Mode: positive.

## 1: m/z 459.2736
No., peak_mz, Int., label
1, 81.071, 21, C6H9+
2, 95.086, 25, C7H11+
3, 105.070, 16, C8H9+
4, 107.086, 24, C8H11+
5, 109.101, 23, C8H13+
6, 119.086, 16, C9H11+
7, 121.101, 26, C9H13+
8, 133.101, 23, 
9, 135.117, 15, C10H15+
10, 145.101, 17, 
11, 147.116, 16, C11H15+
12, 159.117, 18, C12H15+
13, 171.117, 16, C13H15+
14, 459.276, 100, C27H39O6+ precursor
-> Composition C27H39O6+; not identified further. (p = 0.99). RT 582 s.

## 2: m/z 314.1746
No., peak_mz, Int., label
1, 91.055, 2, 
2, 133.065, 3, 
3, 149.060, 23, C9H9O2+
4, 150.063, 22, 
5, 200.071, 100, C12H10NO2+
6, 214.086, 6, C13H12NO2+
7, 226.086, 4, C14H12NO2+
8, 228.102, 5, C14H14NO2+
9, 240.102, 7, C15H14NO2+
10, 242.118, 2, 
11, 296.165, 23, C19H22NO2+
12, 296.201, 3, 
13, 297.148, 5, 
14, 314.175, 84, C19H24NO3+ precursor
-> Composition C19H24NO3+; not identified further. (p = 1.00). RT 584 s.

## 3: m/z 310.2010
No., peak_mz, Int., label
1, 131.086, 13, C10H11+
2, 179.107, 9, C11H15O2+
3, 191.107, 15, C12H15O2+
4, 193.122, 16, C12H17O2+
5, 195.138, 6, C12H19O2+
6, 203.107, 13, 
7, 219.102, 12, 
8, 219.174, 8, C15H23O+
9, 247.169, 66, C16H23O2+
10, 257.153, 8, 
11, 265.180, 37, C16H25O3+
12, 275.164, 68, C17H23O3+
13, 275.199, 8, 
14, 293.175, 100, C17H25O4+
-> Likely formula C17H24O4 ([M+NH4]+, ion C17H28NO4+). (p = 0.98). RT 585 s.

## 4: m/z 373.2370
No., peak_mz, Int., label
1, 81.071, 12, C6H9+
2, 93.070, 12, C7H9+
3, 95.086, 12, C7H11+
4, 107.086, 13, C8H11+
5, 109.102, 9, C8H13+
6, 119.086, 11, C9H11+
7, 121.102, 11, C9H13+
8, 133.102, 10, 
9, 135.081, 9, 
10, 145.101, 11, 
11, 327.232, 12, C22H31O2+
12, 337.216, 8, C23H29O2+
13, 355.227, 21, C23H31O3+
14, 373.240, 100, C23H33O4+ precursor
-> Composition C23H33O4+; not identified further. (p = 1.00). RT 586 s.
Ranked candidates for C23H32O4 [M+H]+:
Prorenoate, CC12CCC(=O)C=C1C1CC1C1C2CCC2(C)C1CCC2(O)CCC(=O)O: 0.44
other: 0.56

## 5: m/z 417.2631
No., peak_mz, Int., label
1, 93.070, 57, C7H9+
2, 95.086, 76, C7H11+
3, 107.086, 83, C8H11+
4, 109.101, 72, C8H13+
5, 119.086, 100, C9H11+
6, 121.101, 65, C9H13+
7, 133.101, 80, 
8, 145.101, 57, 
9, 159.117, 57, C12H15+
10, 353.248, 53, C24H33O2+
11, 357.203, 94, 
12, 381.242, 60, C25H33O3+
13, 399.254, 98, C25H35O4+
14, 417.259, 64, 
-> Composition C25H37O5+; not identified further. (p = 0.99). RT 587 s.

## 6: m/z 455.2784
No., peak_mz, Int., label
1, 81.070, 70, C6H9+
2, 95.086, 80, C7H11+
3, 105.070, 80, C8H9+
4, 107.086, 100, C8H11+
5, 109.102, 79, C8H13+
6, 119.086, 89, C9H11+
7, 121.101, 96, C9H13+
8, 133.101, 73, 
9, 135.117, 85, C10H15+
10, 145.101, 57, 
11, 159.117, 64, C12H15+
12, 161.132, 66, C12H17+
13, 175.112, 56, C12H15O+
14, 419.255, 55, 
-> Tentative composition C28H39O5+. (p = 0.90). RT 588 s.

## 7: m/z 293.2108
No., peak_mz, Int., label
1, 121.101, 12, C9H13+
2, 131.086, 15, C10H11+
3, 149.023, 13, 
4, 179.106, 15, C11H15O2+
5, 191.107, 23, C12H15O2+
6, 193.122, 28, C12H17O2+
7, 219.102, 12, 
8, 219.174, 14, C15H23O+
9, 247.169, 84, C16H23O2+
10, 247.206, 17, C17H27O+
11, 257.153, 12, 
12, 275.164, 69, 
13, 275.201, 100, C18H27O2+
14, 293.211, 24, C18H29O3+ precursor
-> Composition C18H29O3+; not identified further. (p = 0.99). RT 589 s.
Ranked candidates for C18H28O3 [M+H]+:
8-[3-oxo-2-[(E)-pent-2-enyl]cyclopenten-1-yl]octanoic acid, CCC=CCC1=C(CCCCCCCC(=O)O)CCC1=O: 0.06
other: 0.94

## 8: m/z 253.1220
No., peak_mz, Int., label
1, 95.086, 4, 
2, 105.034, 10, C7H5O+
3, 105.070, 3, 
4, 119.086, 8, C9H11+
5, 141.055, 5, 
6, 147.117, 3, 
7, 175.075, 87, C11H11O2+
8, 178.077, 3, 
9, 197.117, 12, 
10, 207.081, 11, C15H11O+
11, 220.088, 4, 
12, 235.112, 100, C17H15O+
13, 235.166, 4, 
14, 253.122, 70, C17H17O2+ precursor
-> Likely formula C17H16O2 ([M+H]+, ion C17H17O2+). (p = 0.96). RT 592 s.

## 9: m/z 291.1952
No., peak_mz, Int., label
1, 81.071, 8, C6H9+
2, 95.086, 8, C7H11+
3, 107.086, 10, C8H11+
4, 109.065, 9, C7H9O+
5, 119.086, 9, C9H11+
6, 121.101, 10, C9H13+
7, 123.081, 11, C8H11O+
8, 133.101, 8, 
9, 135.081, 14, 
10, 191.143, 100, C13H19O+
11, 231.174, 8, C16H23O+
12, 245.190, 10, C17H25O+
13, 273.185, 22, C18H25O2+
14, 291.195, 50, C18H27O3+ precursor
-> Composition C18H27O3+; not identified further. (p = 1.00). RT 593 s.

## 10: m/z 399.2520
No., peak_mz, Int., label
1, 93.070, 20, C7H9+
2, 95.086, 26, C7H11+
3, 107.086, 19, C8H11+
4, 109.101, 27, C8H13+
5, 119.086, 27, C9H11+
6, 121.101, 22, C9H13+
7, 133.101, 24, 
8, 145.101, 19, 
9, 147.117, 18, C11H15+
10, 199.073, 23, 
11, 363.230, 17, 
12, 381.198, 19, 
13, 381.246, 26, 
14, 399.254, 100, C25H35O4+ precursor
-> Composition C25H35O4+; not identified further. (p = 0.99). RT 593 s.

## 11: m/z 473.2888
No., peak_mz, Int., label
1, 81.071, 38, C6H9+
2, 95.086, 48, C7H11+
3, 107.086, 51, C8H11+
4, 109.102, 45, C8H13+
5, 119.086, 36, C9H11+
6, 121.101, 45, C9H13+
7, 123.117, 29, C9H15+
8, 133.101, 35, 
9, 135.117, 31, C10H15+
10, 145.101, 32, 
11, 147.117, 29, C11H15+
12, 159.117, 27, C12H15+
13, 161.133, 30, C12H17+
14, 473.289, 100, C28H41O6+ precursor
-> Composition C28H41O6+; not identified further. Another ion of the same compound would help confirm this. (p = 0.95). RT 596 s.

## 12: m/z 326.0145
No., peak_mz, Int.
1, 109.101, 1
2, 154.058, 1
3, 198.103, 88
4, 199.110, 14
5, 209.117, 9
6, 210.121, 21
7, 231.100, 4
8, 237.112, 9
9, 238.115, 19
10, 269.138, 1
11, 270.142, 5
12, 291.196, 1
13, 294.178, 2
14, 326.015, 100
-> Not annotated. RT 599 s.

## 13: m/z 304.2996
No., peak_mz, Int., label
1, 85.065, 2, 
2, 91.055, 47, C7H7+
3, 119.086, 1, 
4, 212.237, 27, C14H30N+
5, 232.064, 1, 
6, 251.180, 1, 
7, 266.024, 1, 
8, 268.021, 2, 
9, 269.189, 1, 
10, 286.152, 11, 
11, 286.187, 1, 
12, 286.222, 1, 
13, 287.200, 2, 
14, 304.300, 100, C21H38N+ precursor
-> Benzododecinium, CCCCCCCCCCCC[N+](C)(C)Cc1ccccc1 or a close isomer (C21H38N, [M]+). Class: Benzene and substituted derivatives. (p = 0.94). RT 608 s.
Ranked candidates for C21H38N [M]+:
Benzododecinium, CCCCCCCCCCCC[N+](C)(C)Cc1ccccc1: 0.94
other: 0.06

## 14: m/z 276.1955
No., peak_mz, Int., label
1, 111.117, 1, 
2, 124.039, 31, C6H6NO2+
3, 138.055, 14, C7H8NO2+
4, 150.055, 1, 
5, 152.071, 4, C8H10NO2+
6, 164.071, 2, C9H10NO2+
7, 166.086, 8, C9H12NO2+
8, 178.086, 1, 
9, 179.107, 1, 
10, 180.102, 1, 
11, 192.102, 7, C11H14NO2+
12, 206.117, 2, C12H16NO2+
13, 235.169, 11, C15H23O2+
14, 276.196, 100, C17H26NO2+ precursor
-> Composition C17H26NO2+; not identified further. (p = 1.00). RT 610 s.

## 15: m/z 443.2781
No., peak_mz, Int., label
1, 81.071, 19, C6H9+
2, 93.070, 16, C7H9+
3, 95.086, 24, C7H11+
4, 107.086, 25, C8H11+
5, 109.101, 26, C8H13+
6, 119.086, 17, C9H11+
7, 121.101, 23, C9H13+
8, 123.117, 16, C9H15+
9, 133.101, 21, 
10, 135.117, 14, C10H15+
11, 145.101, 14, 
12, 159.117, 16, C12H15+
13, 425.263, 20, 
14, 443.282, 100, C27H39O5+ precursor
-> Tentative composition C27H39O5+. (p = 0.89). RT 613 s.

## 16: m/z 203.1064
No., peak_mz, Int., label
1, 105.070, 7, C8H9+
2, 119.086, 4, C9H11+
3, 121.065, 2, 
4, 133.101, 7, 
5, 146.072, 2, 
6, 147.080, 3, 
7, 147.117, 5, C11H15+
8, 157.101, 2, 
9, 160.089, 2, 
10, 161.096, 100, C11H13O+
11, 161.132, 2, 
12, 175.112, 19, C12H15O+
13, 185.132, 3, 
14, 203.107, 48, C13H15O2+ precursor
-> Composition C13H15O2+; not identified further. (p = 1.00). RT 615 s.

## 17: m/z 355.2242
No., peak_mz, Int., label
1, 81.070, 3, 
2, 83.086, 23, C6H11+
3, 95.086, 4, C7H11+
4, 98.985, 29, H4O4P+
5, 101.096, 22, C6H13O+
6, 107.086, 3, 
7, 109.102, 4, 
8, 125.000, 7, C2H6O4P+
9, 143.010, 18, C2H8O5P+
10, 199.073, 100, C6H16O5P+
11, 255.135, 21, C10H24O5P+
12, 299.162, 10, C12H28O6P+
13, 337.216, 4, 
14, 355.225, 18, C16H36O6P+ precursor
-> Likely formula C16H35O6P ([M+H]+, ion C16H36O6P+). (p = 0.97). RT 615 s.
Ranked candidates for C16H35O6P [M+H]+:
CCCCOCCOP(=O)(OCCCC)OCCOCCCC (in silico): 0.22
other: 0.78

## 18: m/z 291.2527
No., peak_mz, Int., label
1, 81.070, 4, 
2, 85.102, 25, C6H13+
3, 89.060, 100, 
4, 95.086, 6, C7H11+
5, 107.071, 5, C4H11O3+
6, 107.086, 4, C8H11+
7, 109.101, 4, C8H13+
8, 119.086, 4, 
9, 121.101, 4, 
10, 133.086, 16, 
11, 135.116, 4, C10H15+
12, 151.097, 29, C6H15O4+
13, 235.096, 8, 
14, 273.186, 6, 
-> Likely formula C16H34O4 ([M+H]+, ion C16H35O4+). (p = 0.94). RT 616 s.
Ranked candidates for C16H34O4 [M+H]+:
2-[2-(2-decoxyethoxy)ethoxy]ethanol, CCCCCCCCCCOCCOCCOCCO: 0.30
2-[2-[2-(8-methylnonoxy)ethoxy]ethoxy]ethanol, CC(C)CCCCCCCOCCOCCOCCO: 0.16
2-[2-[2-(7-methylnonoxy)ethoxy]ethoxy]ethanol, CCC(C)CCCCCCOCCOCCOCCO: 0.06
2-[2-[2-(3-methylnonoxy)ethoxy]ethoxy]ethanol, CCCCCCC(C)CCOCCOCCOCCO: 0.06
other: 0.42

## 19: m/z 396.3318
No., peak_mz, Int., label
1, 81.071, 3, 
2, 83.086, 4, 
3, 85.102, 22, C6H13+
4, 89.060, 100, C4H9O2+
5, 109.102, 3, 
6, 133.086, 57, 
7, 151.097, 4, 
8, 177.112, 9, C8H17O4+
9, 195.123, 3, 
10, 229.216, 6, 
11, 239.149, 29, C10H23O6+
12, 355.188, 3, 
13, 361.237, 2, 
14, 379.306, 24, C20H43O6+
-> Likely formula C20H42O6 ([M+NH4]+, ion C20H46NO6+). (p = 0.95). RT 616 s.
Ranked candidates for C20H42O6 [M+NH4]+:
2-[2-[2-[2-(2-decoxyethoxy)ethoxy]ethoxy]ethoxy]ethanol, CCCCCCCCCCOCCOCCOCCOCCOCCO: 0.52
CCCCC(C)CCCCOCCOCCOCCOCCOCCO: 0.06
CCCCCCC(C)CCOCCOCCOCCOCCOCCO: 0.05
CC(C)CCCCCCCOCCOCCOCCOCCOCCO: 0.04
CCCCCC(C)CCCOCCOCCOCCOCCOCCO: 0.04
other: 0.29

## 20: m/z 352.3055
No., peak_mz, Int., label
1, 85.102, 21, C6H13+
2, 89.060, 100, 
3, 107.071, 7, C4H11O3+
4, 109.102, 3, 
5, 119.086, 2, 
6, 121.101, 3, 
7, 133.086, 46, 
8, 151.097, 6, C6H15O4+
9, 177.112, 9, 
10, 189.164, 3, 
11, 195.123, 45, C8H19O5+
12, 229.216, 4, 
13, 317.211, 3, 
14, 335.279, 38, C18H39O5+
-> Likely formula C18H38O5 ([M+NH4]+, ion C18H42NO5+). Class: Organooxygen compounds. (p = 0.97). RT 617 s.
Ranked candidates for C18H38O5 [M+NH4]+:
2-[2-[2-(2-decoxyethoxy)ethoxy]ethoxy]ethanol, CCCCCCCCCCOCCOCCOCCOCCO: 0.37
2-[2-[2-[2-(8-methylnonoxy)ethoxy]ethoxy]ethoxy]ethanol, CC(C)CCCCCCCOCCOCCOCCOCCO: 0.05
other: 0.58

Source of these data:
Source given for the study: environmental samples
Instrument: Q Exactive
Preparation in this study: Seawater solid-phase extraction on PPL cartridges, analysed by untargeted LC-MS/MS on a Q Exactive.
Material: coastal sea water DOM
Extract: PPL solid-phase extraction
Project: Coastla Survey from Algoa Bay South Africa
